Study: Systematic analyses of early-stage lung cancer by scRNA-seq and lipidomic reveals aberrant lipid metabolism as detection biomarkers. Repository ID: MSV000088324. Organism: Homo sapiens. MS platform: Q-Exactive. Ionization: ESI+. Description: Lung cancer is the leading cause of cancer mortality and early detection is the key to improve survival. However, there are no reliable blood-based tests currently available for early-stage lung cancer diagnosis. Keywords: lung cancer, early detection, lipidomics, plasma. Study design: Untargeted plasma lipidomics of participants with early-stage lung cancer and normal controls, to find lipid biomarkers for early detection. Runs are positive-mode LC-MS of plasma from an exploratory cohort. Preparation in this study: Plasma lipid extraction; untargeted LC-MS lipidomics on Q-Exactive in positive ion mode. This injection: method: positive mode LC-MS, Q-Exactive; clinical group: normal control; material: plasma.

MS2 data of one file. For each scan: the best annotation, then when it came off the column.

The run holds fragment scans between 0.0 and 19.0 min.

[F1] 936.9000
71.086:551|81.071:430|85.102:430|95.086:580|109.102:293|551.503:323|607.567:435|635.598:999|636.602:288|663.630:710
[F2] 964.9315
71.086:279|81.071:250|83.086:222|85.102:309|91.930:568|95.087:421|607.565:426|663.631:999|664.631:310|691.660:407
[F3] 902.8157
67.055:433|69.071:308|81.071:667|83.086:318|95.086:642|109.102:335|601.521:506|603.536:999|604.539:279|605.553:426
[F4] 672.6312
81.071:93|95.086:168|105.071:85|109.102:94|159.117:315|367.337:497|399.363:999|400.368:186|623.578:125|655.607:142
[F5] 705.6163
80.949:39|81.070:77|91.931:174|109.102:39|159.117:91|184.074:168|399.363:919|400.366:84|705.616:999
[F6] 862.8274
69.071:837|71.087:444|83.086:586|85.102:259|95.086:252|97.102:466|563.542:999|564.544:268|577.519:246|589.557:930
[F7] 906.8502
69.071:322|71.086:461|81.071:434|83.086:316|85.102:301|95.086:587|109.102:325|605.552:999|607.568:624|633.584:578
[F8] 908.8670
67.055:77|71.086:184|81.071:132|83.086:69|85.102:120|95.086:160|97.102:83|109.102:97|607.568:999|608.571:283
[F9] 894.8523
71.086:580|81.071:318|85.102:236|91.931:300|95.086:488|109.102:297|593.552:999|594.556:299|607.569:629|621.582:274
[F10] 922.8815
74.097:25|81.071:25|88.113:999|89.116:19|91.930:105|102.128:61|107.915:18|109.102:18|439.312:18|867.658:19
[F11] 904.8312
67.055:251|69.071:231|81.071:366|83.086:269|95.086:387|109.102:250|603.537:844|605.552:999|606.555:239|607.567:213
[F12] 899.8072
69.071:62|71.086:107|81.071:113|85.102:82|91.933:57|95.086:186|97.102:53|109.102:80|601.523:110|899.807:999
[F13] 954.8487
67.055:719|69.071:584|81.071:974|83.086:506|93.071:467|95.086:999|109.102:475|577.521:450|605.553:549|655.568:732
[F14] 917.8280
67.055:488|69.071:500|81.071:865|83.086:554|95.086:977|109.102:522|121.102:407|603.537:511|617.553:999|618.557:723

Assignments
F1 (936.9000): The ion is C59H118NO6+. Likely class: Glycerolipids. Confidence 0.98. Retention time: 1071 s.
Annotated peaks: 663.630 C43H83O4+; 635.598 C41H79O4+; 607.567 C39H75O4+; 551.503 C35H67O4+; 109.102 C8H13+; 95.086 C7H11+; 85.102 C6H13+; 81.071 C6H9+; 71.086 C5H11+
F2 (964.9315): The ion is C61H122NO6+. Likely class: Glycerolipids. Confidence 0.99. Retention time: 1085 s.
Annotated peaks: 691.660 C45H87O4+; 664.631 C42H82NO4+; 663.631 C43H83O4+; 607.565 C39H75O4+; 95.087 C7H11+; 85.102 C6H13+; 83.086 C6H11+; 81.071 C6H9+; 71.086 C5H11+
F3 (902.8157): The ion is C57H108NO6+. Likely class: Glycerolipids. Retention time: 1015 s.
Annotated peaks: 605.553 C39H73O4+; 603.536 C39H71O4+; 601.521 C39H69O4+; 109.102 C8H13+; 95.086 C7H11+; 83.086 C6H11+; 81.071 C6H9+; 69.071 C5H9+; 67.055 C5H7+
F4 (672.6312): Likely formula C44H78O3 ([M+NH4]+, ion C44H82NO3+). Likely class: Steroids and steroid derivatives. Confidence 0.99. Retention time: 1025 s.
Structure candidates for C44H78O3 [M+NH4]+, most likely first: CCCCCCCCCCCCCCCC(=O)OC1CCC2(C)C(=CC(OC)C3C2CCC2(C)C(C(C)CCCC(C)C)CCC32)C1 (in silico), p=0.11; CCCCCCCCCCCCCCCC(=O)OC1C=C2C(OC)CC3C(CCC4(C)C(C(C)CCCC(C)C)CCC34)C2(C)CC1 (in silico), p=0.03; something else, p=0.86
Annotated peaks: 655.607 C44H79O3+ (loss of NH3); 623.578 C43H75O2+ (loss of CH7NO); 399.363 C28H47O+; 367.337 C27H43+; 159.117 C12H15+; 109.102 C8H13+; 105.071 C8H9+; 95.086 C7H11+; 81.071 C6H9+
F5 (705.6163): Likely formula C46H82O3 ([M+Na]+, ion C46H82NaO3+). Another ion of the same compound would help confirm this. Confidence 0.91. Retention time: 1045 s.
Annotated peaks: 705.616 precursor; 159.117 C12H15+; 109.102 C8H13+; 81.070 C6H9+
F6 (862.8274): The ion is C55H108NO5+. Likely class: Glycerolipids. Confidence 1.00. Retention time: 1034 s.
Annotated peaks: 589.557 C39H73O3+; 577.519 C37H69O4+; 563.542 C37H71O3+; 97.102 C7H13+; 95.086 C7H11+; 85.102 C6H13+; 83.086 C6H11+; 71.087 C5H11+; 69.071 C5H9+
F7 (906.8502): The ion is C57H112NO6+. Likely class: Glycerolipids. Confidence 1.00. Retention time: 1038 s.
Annotated peaks: 633.584 C41H77O4+; 607.568 C39H75O4+; 605.552 C39H73O4+; 109.102 C8H13+; 95.086 C7H11+; 85.102 C6H13+; 83.086 C6H11+; 81.071 C6H9+; 71.086 C5H11+; 69.071 C5H9+
F8 (908.8670): The ion is C57H114NO6+. Likely class: Glycerolipids. Confidence 1.00. Retention time: 1062 s.
Annotated peaks: 607.568 C39H75O4+; 109.102 C8H13+; 97.102 C7H13+; 95.086 C7H11+; 85.102 C6H13+; 83.086 C6H11+; 81.071 C6H9+; 71.086 C5H11+; 67.055 C5H7+
F9 (894.8523): The ion is C56H112NO6+. Likely class: Glycerolipids. Confidence 1.00. Retention time: 1049 s.
Annotated peaks: 621.582 C40H77O4+; 607.569 C39H75O4+; 593.552 C38H73O4+; 109.102 C8H13+; 95.086 C7H11+; 85.102 C6H13+; 81.071 C6H9+; 71.086 C5H11+
F10 (922.8815): The ion is C58H116NO6+. Likely class: Glycerolipids. Retention time: 1032 s.
F11 (904.8312): The ion is C57H110NO6+. Likely class: Glycerolipids. Confidence 1.00. Retention time: 1029 s.
Annotated peaks: 607.567 C39H75O4+; 605.552 C39H73O4+; 603.537 C39H71O4+; 109.102 C8H13+; 95.086 C7H11+; 83.086 C6H11+; 81.071 C6H9+; 69.071 C5H9+; 67.055 C5H7+
F12 (899.8072): Tentative composition C56H108NaO6+. Retention time: 1049 s.
Annotated peaks: 899.807 precursor; 601.523 C37H70NaO4+; 109.102 C8H13+; 97.102 C7H13+; 95.086 C7H11+; 85.102 C6H13+; 81.071 C6H9+; 71.086 C5H11+; 69.071 C5H9+
F13 (954.8487): The ion is C61H112NO6+. Likely class: Glycerolipids. Retention time: 1013 s.
Annotated peaks: 655.568 C43H75O4+; 605.553 C39H73O4+; 577.521 C37H69O4+; 109.102 C8H13+; 95.086 C7H11+; 93.071 C7H9+; 83.086 C6H11+; 81.071 C6H9+; 69.071 C5H9+; 67.055 C5H7+
F14 (917.8280): The ion is C57H109N2O6+. Another ion of the same compound would help confirm this. Confidence 0.92. Retention time: 1014 s.
Annotated peaks: 121.102 C9H13+; 109.102 C8H13+; 95.086 C7H11+; 83.086 C6H11+; 81.071 C6H9+; 69.071 C5H9+; 67.055 C5H7+
